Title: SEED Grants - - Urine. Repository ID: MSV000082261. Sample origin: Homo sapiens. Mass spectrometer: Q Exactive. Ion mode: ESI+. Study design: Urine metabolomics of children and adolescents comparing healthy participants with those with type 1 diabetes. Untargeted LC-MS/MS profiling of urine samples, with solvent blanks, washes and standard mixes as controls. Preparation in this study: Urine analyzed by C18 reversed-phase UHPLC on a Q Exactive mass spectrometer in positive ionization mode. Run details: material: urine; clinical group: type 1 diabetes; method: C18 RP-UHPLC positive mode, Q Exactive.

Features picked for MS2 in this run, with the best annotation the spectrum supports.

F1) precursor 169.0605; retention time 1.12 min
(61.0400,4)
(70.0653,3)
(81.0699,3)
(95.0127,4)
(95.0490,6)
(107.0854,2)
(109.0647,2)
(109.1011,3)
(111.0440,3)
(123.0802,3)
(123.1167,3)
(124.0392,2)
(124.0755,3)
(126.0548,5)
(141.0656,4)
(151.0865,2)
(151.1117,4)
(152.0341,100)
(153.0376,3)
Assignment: Likely formula C7H8N2O3 ([M+H]+, ion C7H9N2O3+). (p = 0.81).
Peaks: 152.0341 C7H6NO3+ (loss of NH3); 126.0548 C6H8NO2+ (loss of HNCO); 95.0490 C6H7O+ (loss of CH2N2O2)

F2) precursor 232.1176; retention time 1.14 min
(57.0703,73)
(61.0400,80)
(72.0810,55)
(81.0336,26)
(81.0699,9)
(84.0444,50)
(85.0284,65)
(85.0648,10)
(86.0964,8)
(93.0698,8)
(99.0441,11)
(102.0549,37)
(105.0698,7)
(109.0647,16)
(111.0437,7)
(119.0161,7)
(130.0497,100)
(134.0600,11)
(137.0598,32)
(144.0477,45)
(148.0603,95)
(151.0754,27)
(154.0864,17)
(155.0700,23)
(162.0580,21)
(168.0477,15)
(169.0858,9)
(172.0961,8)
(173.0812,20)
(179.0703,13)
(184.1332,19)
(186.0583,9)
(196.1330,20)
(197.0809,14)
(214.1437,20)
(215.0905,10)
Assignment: Likely formula C10H17NO5 ([M+H]+, ion C10H18NO5+). Class: Carboxylic acids and derivatives. (p = 0.98).
Peaks: 215.0905 C10H15O5+ (loss of NH3); 197.0809 C10H13O4+ (loss of H2O + NH3); 179.0703 C10H11O3+ (loss of 2 H2O + NH3); 173.0812 C8H13O4+ (loss of C2H5NO); 172.0961 C8H14NO3+ (loss of C2H4O2); 169.0858 C9H13O3+ (loss of CH5NO2); 155.0700 C8H11O3+ (loss of C2H7NO2); 154.0864 C8H12NO2+ (loss of C2H6O3); 151.0754 C9H11O2+ (loss of CH7NO3); 148.0603 C5H10NO4+ (loss of C5H8O); 137.0598 C8H9O2+ (loss of C2H9NO3); 134.0600 C8H8NO+ (loss of C2H10O4); 130.0497 C5H8NO3+; 111.0437 C6H7O2+; 109.0647 C7H9O+; 105.0698 C8H9+; 102.0549 C4H8NO2+; 99.0441 C5H7O2+; 93.0698 C7H9+; 86.0964 C5H12N+; 85.0648 C5H9O+; 85.0284 C4H5O2+; 84.0444 C4H6NO+; 81.0699 C6H9+; 81.0336 C5H5O+; 72.0810 C4H10N+; 57.0703 C4H9+
Ranked candidates for C10H17NO5 [M+H]+: CC(C)CC(=O)NC(CCC(=O)O)C(=O)O, p=0.19; 2-(2-methylbutanoylamino)pentanedioic acid, CCC(C)C(=O)NC(CCC(=O)O)C(=O)O, p=0.10; other, p=0.71

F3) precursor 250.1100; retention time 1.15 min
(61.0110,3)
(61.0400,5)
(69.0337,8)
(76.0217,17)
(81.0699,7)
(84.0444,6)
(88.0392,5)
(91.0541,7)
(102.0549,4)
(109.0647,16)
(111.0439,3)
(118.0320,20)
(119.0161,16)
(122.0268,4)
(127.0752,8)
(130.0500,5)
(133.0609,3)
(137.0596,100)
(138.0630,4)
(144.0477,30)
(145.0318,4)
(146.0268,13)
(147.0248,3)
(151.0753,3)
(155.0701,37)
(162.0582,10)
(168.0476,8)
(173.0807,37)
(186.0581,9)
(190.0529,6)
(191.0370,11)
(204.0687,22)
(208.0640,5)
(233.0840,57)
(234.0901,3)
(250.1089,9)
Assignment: Best ion formula, uncertain: C10H20NO4S+. (p = 0.81).
Peaks: 250.1089 precursor; 233.0840 C10H17O4S+ (loss of NH3); 208.0640 C7H14NO4S+ (loss of C3H6); 204.0687 C8H14NO3S+ (loss of C2H6O); 191.0370 C7H11O4S+ (loss of C3H9N); 190.0529 C7H12NO3S+ (loss of C3H8O); 186.0581 C8H12NO2S+ (loss of C2H8O2); 173.0807 C8H13O4+ (loss of C2H7NS); 168.0476 C8H10NOS+ (loss of C2H10O3); 162.0582 C6H12NO2S+ (loss of C4H8O2); 155.0701 C8H11O3+ (loss of C2H9NOS); 146.0268 C5H8NO2S+; 145.0318 C6H9O2S+; 144.0477 C6H10NOS+; 137.0596 C8H9O2+; 130.0500 C5H8NO3+; 127.0752 C7H11O2+; 119.0161 C4H7O2S+; 118.0320 C4H8NOS+; 109.0647 C7H9O+; 91.0541 C7H7+; 88.0392 C3H6NO2+; 84.0444 C4H6NO+; 81.0699 C6H9+; 76.0217 C2H6NS+; 69.0337 C4H5O+

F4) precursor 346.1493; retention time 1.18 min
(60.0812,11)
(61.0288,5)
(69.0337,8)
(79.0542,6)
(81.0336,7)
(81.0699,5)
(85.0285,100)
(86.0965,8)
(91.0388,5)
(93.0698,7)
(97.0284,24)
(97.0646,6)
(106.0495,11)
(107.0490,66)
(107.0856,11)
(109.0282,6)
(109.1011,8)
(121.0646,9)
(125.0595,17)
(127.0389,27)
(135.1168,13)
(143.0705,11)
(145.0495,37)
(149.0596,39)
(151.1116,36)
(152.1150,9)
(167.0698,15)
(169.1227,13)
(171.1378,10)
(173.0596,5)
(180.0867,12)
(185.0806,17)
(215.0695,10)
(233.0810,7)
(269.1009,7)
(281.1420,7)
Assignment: Ion formula C15H24NO8+; adduct and structure open. (p = 0.98).
Peaks: 269.1009 C13H17O6+ (loss of C2H7NO2); 233.0810 C13H13O4+; 215.0695 C13H11O3+; 185.0806 C9H13O4+; 180.0867 C6H14NO5+; 173.0596 C11H9O2+; 171.1378 C10H19O2+; 169.1227 C10H17O2+; 167.0698 C9H11O3+; 151.1116 C10H15O+; 149.0596 C9H9O2+; 145.0495 C6H9O4+; 143.0705 C7H11O3+; 135.1168 C10H15+; 127.0389 C6H7O3+; 125.0595 C7H9O2+; 121.0646 C8H9O+; 109.1011 C8H13+; 109.0282 C6H5O2+; 107.0856 C8H11+; 107.0490 C7H7O+; 97.0646 C6H9O+; 97.0284 C5H5O2+; 93.0698 C7H9+; 91.0388 C3H7O3+; 85.0285 C4H5O2+; 81.0699 C6H9+; 81.0336 C5H5O+; 79.0542 C6H7+; 69.0337 C4H5O+; 61.0288 C2H5O2+

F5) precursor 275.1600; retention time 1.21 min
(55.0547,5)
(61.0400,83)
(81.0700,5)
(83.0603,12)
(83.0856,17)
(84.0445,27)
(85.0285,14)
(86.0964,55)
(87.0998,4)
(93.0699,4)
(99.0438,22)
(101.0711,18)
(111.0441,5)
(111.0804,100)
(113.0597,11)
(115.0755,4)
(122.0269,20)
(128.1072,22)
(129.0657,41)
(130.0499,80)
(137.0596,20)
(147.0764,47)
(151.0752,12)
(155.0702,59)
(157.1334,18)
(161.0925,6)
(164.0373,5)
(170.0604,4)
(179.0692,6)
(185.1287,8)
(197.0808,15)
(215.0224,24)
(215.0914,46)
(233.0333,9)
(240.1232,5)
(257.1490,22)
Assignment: Likely formula C12H22N2O5 ([M+H]+, ion C12H23N2O5+). Class: Carboxylic acids and derivatives. (p = 0.97).
Peaks: 257.1490 C12H21N2O4+ (loss of H2O); 240.1232 C12H18NO4+ (loss of H2O + NH3); 215.0914 C10H15O5+ (loss of C2H8N2); 197.0808 C10H13O4+ (loss of C2H10N2O); 185.1287 C9H17N2O2+ (loss of C3H6O3); 179.0692 C10H11O3+ (loss of C2H12N2O2); 161.0925 C6H13N2O3+; 157.1334 C8H17N2O+; 155.0702 C8H11O3+; 151.0752 C9H11O2+; 147.0764 C5H11N2O3+; 137.0596 C8H9O2+; 130.0499 C5H8NO3+; 129.0657 C5H9N2O2+; 128.1072 C7H14NO+; 113.0597 C6H9O2+; 111.0804 C7H11O+; 111.0441 C6H7O2+; 101.0711 C4H9N2O+; 99.0438 C5H7O2+; 86.0964 C5H12N+; 85.0285 C4H5O2+; 84.0445 C4H6NO+; 83.0856 C6H11+; 83.0603 C4H7N2+; 81.0700 C6H9+; 55.0547 C4H7+
Ranked candidates for C12H22N2O5 [M+H]+: N(2)-(3-hydroxy-3-methylhexanoyl)-glutamine, CCCC(C)(O)CC(=O)NC(CCC(N)=O)C(=O)O, p=0.06; 5-amino-2-(3-hydroxyheptanoylamino)-5-oxopentanoic acid, CCCCC(O)CC(=O)NC(CCC(N)=O)C(=O)O (in silico), p=0.04; other, p=0.90

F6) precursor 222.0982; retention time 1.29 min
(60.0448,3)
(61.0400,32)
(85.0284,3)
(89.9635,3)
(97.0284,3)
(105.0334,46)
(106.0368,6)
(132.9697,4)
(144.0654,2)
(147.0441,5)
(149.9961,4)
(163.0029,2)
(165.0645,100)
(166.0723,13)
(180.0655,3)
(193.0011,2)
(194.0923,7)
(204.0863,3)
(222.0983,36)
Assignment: Ion formula C9H12N5O2+; adduct and structure open. (p = 0.93).
Peaks: 222.0983 precursor; 166.0723 C6H8N5O+ (loss of C3H4O); 165.0645 C6H7N5O+•

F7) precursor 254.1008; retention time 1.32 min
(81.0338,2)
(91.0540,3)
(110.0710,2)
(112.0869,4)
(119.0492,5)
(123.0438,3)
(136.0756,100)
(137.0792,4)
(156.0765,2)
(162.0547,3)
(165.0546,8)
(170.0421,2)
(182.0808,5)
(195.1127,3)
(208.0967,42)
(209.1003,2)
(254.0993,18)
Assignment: Level 3: C12H15NO5 | [M+H]+ | 3-hydroxypropionyl tyrosine or isomer | O=C(O)C(Cc1ccc(O)cc1)NC(=O)CCO.
Peaks: 254.0993 precursor; 208.0967 C11H14NO3+ (loss of CH2O2); 182.0808 C9H12NO3+ (loss of C3H4O2); 165.0546 C9H9O3+ (loss of C3H7NO2); 136.0756 C8H10NO+; 123.0438 C7H7O2+; 119.0492 C8H7O+; 91.0540 C7H7+

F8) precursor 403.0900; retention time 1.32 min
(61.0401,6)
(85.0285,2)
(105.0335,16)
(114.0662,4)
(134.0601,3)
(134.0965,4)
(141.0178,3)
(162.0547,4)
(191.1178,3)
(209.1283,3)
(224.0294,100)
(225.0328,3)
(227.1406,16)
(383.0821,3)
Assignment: No confident match or formula.

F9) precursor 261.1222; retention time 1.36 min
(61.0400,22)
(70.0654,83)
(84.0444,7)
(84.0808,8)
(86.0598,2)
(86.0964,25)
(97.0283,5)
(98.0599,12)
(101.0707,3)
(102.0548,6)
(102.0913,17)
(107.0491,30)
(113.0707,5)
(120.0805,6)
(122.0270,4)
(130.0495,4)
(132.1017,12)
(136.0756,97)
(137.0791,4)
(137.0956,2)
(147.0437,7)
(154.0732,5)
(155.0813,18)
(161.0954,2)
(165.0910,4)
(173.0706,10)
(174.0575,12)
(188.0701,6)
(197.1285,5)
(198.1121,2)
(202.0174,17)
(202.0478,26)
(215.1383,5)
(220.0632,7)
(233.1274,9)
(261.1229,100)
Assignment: C14H16N2O3, [M+H]+: cyclo(tyrosyl-prolyl) or an isomer (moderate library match). O=C1C(Cc2ccc(O)cc2)N=C(O)C2CCCN12. Compound class: Carboxylic acids and derivatives.
Peaks: 261.1229 precursor; 233.1274 C13H17N2O2+ (loss of CO); 155.0813 C7H11N2O2+; 147.0437 C9H7O2+; 136.0756 C8H10NO+; 113.0707 C5H9N2O+; 107.0491 C7H7O+; 98.0599 C5H8NO+; 70.0654 C4H8N+

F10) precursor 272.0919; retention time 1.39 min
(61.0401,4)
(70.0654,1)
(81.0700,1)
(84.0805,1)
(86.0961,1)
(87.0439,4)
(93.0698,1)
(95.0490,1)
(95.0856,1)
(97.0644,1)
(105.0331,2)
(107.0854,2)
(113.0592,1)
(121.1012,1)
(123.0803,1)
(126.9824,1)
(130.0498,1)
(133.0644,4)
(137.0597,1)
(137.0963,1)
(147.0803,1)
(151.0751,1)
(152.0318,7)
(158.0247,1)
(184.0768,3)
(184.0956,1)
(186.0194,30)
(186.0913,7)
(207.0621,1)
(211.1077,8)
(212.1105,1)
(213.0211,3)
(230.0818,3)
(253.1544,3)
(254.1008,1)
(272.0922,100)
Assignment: Likely formula C10H19NO4S ([M+Na]+, ion C10H19NNaO4S+). Class: Carboxylic acids and derivatives. (p = 0.90).
Peaks: 272.0922 precursor; 230.0818 C8H17NNaO3S+ (loss of C2H2O); 186.0913 C7H17NNaOS+ (loss of C3H2O3); 186.0194 C5H9NNaO3S+ (loss of C5H10O); 184.0768 C7H15NNaOS+ (loss of C3H4O3); 152.0318 C5H7NNaO3+; 133.0644 C9H9O+; 107.0854 C8H11+; 105.0331 C7H5O+; 95.0856 C7H11+; 95.0490 C6H7O+; 87.0439 C4H7O2+
Ranked candidates for C10H19NO4S [M+Na]+: N-acetylfelinine*, CC(=O)NC(CSC(C)(C)CCO)C(=O)O, p=0.35; CCCCC(O)SCC(NC(C)=O)C(=O)O (in silico), p=0.04; other, p=0.61

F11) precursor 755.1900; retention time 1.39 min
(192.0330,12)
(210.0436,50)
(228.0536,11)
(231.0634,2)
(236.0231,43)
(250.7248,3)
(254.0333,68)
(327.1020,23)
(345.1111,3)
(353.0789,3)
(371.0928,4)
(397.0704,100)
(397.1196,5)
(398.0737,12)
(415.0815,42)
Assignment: Not annotated.

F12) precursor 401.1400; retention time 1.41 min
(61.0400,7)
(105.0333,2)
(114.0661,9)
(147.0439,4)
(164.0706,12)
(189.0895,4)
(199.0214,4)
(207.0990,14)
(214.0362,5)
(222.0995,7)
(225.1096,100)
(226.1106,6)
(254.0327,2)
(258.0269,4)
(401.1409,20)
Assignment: Likely formula C16H26O10 ([M+Na]+, ion C16H26NaO10+). (p = 0.93).
Peaks: 401.1409 precursor; 225.1096 C10H18NaO4+; 207.0990 C10H16NaO3+; 199.0214 C6H8NaO6+; 189.0895 C10H14NaO2+; 147.0439 C9H7O2+

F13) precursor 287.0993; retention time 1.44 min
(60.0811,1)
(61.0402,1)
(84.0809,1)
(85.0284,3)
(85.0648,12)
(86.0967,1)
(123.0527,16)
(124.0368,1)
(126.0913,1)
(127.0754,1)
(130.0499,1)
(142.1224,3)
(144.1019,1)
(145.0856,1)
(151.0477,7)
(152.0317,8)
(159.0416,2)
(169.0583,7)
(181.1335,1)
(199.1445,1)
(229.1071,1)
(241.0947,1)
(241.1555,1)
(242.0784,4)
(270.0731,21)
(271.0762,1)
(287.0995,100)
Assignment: Phenylacetylglutamine, NC(=O)CCC(NC(=O)Cc1ccccc1)C(=O)O; C13H16N2O4, [M+Na]+. No standard was run. (p = 0.93).
Peaks: 287.0995 precursor; 270.0731 C13H13NNaO4+ (loss of NH3); 242.0784 C12H13NNaO3+ (loss of CH3NO); 241.0947 C12H14N2NaO2+ (loss of CH2O2); 169.0583 C5H10N2NaO3+; 159.0416 C8H8NaO2+; 152.0317 C5H7NNaO3+; 151.0477 C5H8N2NaO2+; 145.0856 C7H13O3+; 130.0499 C5H8NO3+ (*C(CCC(N)=O)C(=O)O); 124.0368 C4H7NNaO2+; 123.0527 C4H8N2NaO+; 85.0648 C5H9O+; 85.0284 C4H5O2+; 84.0809 C5H10N+; 60.0811 C3H10N+
Ranked candidates for C13H16N2O4 [M+Na]+: Phenylacetylglutamine, NC(=O)CCC(NC(=O)Cc1ccccc1)C(=O)O, p=0.93; other, p=0.07

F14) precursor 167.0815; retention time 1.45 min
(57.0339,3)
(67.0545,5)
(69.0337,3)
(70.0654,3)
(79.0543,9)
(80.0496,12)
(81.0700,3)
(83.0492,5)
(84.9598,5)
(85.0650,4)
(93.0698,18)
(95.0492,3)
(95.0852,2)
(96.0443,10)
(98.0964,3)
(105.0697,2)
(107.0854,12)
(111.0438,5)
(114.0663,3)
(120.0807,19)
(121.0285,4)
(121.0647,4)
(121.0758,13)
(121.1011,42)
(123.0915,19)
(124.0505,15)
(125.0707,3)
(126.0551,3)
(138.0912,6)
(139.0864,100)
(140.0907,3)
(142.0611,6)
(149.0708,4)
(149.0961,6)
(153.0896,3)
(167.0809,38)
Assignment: Likely formula C8H10N2O2 ([M+H]+, ion C8H11N2O2+). (p = 0.94).
Peaks: 167.0809 precursor; 139.0864 C7H11N2O+ (loss of CO); 123.0915 C7H11N2+ (loss of CO2); 121.0758 C7H9N2+ (loss of CH2O2); 121.0285 C7H5O2+ (loss of CH6N2); 111.0438 C6H7O2+ (loss of C2H4N2); 96.0443 C5H6NO+ (loss of C3H5NO); 93.0698 C7H9+ (loss of CH2N2O2); 83.0492 C5H7O+ (loss of C3H4N2O); 80.0496 C5H6N+ (loss of C3H5NO2); 79.0543 C6H7+ (loss of C2H4N2O2); 67.0545 C5H7+

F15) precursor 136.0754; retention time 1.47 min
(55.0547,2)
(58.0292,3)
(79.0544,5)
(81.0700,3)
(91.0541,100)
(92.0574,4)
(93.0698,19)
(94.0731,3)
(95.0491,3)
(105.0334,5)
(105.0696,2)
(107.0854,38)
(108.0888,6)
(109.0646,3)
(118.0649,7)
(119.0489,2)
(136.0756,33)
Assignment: Ion formula C8H10NO+; adduct and structure open. (p = 1.00).
Peaks: 136.0756 precursor; 118.0649 C8H8N+ (loss of H2O); 105.0334 C7H5O+ (loss of CH5N); 93.0698 C7H9+ (loss of HNCO); 91.0541 C7H7+ (loss of CH3NO); 79.0544 C6H7+ (loss of C2H3NO)

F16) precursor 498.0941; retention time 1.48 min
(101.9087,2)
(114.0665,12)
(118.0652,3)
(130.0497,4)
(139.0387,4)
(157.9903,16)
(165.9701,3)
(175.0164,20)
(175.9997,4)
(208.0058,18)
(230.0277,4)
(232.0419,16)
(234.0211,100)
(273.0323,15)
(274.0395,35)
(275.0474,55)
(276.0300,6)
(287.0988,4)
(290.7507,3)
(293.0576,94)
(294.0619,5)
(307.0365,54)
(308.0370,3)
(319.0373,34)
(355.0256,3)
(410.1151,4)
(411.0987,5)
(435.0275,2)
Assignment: Unassigned.

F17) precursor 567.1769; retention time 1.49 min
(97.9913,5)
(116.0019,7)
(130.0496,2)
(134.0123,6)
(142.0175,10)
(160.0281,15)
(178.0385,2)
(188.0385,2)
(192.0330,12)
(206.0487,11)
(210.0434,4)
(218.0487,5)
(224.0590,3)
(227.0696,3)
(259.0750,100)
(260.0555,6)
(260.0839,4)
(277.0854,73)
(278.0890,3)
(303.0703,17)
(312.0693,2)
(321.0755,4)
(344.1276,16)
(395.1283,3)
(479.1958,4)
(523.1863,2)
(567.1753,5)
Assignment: Not annotated.

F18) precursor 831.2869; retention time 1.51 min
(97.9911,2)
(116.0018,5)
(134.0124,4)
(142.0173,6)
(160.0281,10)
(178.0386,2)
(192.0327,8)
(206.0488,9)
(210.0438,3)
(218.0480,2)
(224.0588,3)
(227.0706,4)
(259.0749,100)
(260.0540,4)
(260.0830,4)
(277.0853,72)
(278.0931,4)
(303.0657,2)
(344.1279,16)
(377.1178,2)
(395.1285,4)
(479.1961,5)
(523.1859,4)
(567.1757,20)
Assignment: Unknown.
